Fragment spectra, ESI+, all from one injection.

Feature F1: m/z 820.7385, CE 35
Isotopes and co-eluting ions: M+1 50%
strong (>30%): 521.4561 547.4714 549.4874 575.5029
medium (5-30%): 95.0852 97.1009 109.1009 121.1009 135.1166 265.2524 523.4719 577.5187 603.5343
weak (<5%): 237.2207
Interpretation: [M+NH4]+ of TG 48:2, C51H94O6 (rule-based lipid annotation). It comes off at 711 s.
Assigned peaks: m/z 95.0852 C7H11+ | m/z 97.1009 C7H13+ | m/z 109.1009 C8H13+ | m/z 121.1009 C9H13+ | m/z 135.1166 C10H15+ | m/z 237.2207 C16H29O+ | m/z 265.2524 C18H33O+ | m/z 521.4561 C33H61O4+ | m/z 523.4719 C33H63O4+ | m/z 547.4714 C35H63O4+ | m/z 549.4874 C35H65O4+ | m/z 575.5029 C37H67O4+ | m/z 577.5187 C37H69O4+ | m/z 603.5343 C39H71O4+

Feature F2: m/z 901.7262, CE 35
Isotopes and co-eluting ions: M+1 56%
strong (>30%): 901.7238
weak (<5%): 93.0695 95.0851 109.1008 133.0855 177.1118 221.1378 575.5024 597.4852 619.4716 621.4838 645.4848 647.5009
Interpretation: Ion C57H98NaO6+, likely [M+Na]+ of C57H98O6; structure open. It comes off at 711 s.
Assigned peaks: m/z 93.0695 C7H9+ | m/z 95.0851 C7H11+ | m/z 109.1008 C8H13+ | m/z 575.5024 C37H67O4+ | m/z 619.4716 C41H63O4+ | m/z 645.4848 C41H66NaO4+ | m/z 901.7238 precursor

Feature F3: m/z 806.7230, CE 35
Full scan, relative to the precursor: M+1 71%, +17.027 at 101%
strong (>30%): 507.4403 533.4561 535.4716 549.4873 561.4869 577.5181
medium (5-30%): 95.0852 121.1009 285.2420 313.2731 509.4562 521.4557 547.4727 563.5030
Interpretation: [M+NH4]+ of TG 47:2, C50H92O6 (rule-based lipid annotation). It comes off at 712 s.
Assigned peaks: m/z 95.0852 C7H11+ | m/z 121.1009 C9H13+ | m/z 285.2420 C17H33O3+ | m/z 313.2731 C19H37O3+ | m/z 507.4403 C32H59O4+ | m/z 509.4562 C32H61O4+ | m/z 521.4557 C33H61O4+ | m/z 533.4561 C34H61O4+ | m/z 535.4716 C34H63O4+ | m/z 547.4727 C35H63O4+ | m/z 549.4873 C35H65O4+ | m/z 561.4869 C36H65O4+ | m/z 563.5030 C36H67O4+ | m/z 577.5181 C37H69O4+

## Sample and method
Sample origin: Homo sapiens
Mass spectrometer: Obitrap ID-X Tribrid
Sample: decomposition stage: Fresh; method: reversed-phase C18, positive ESI, lipidomics; material: tibial bone; time: 2-10 days (fresh, pre-placement); clinical group: deceased body donor
Study: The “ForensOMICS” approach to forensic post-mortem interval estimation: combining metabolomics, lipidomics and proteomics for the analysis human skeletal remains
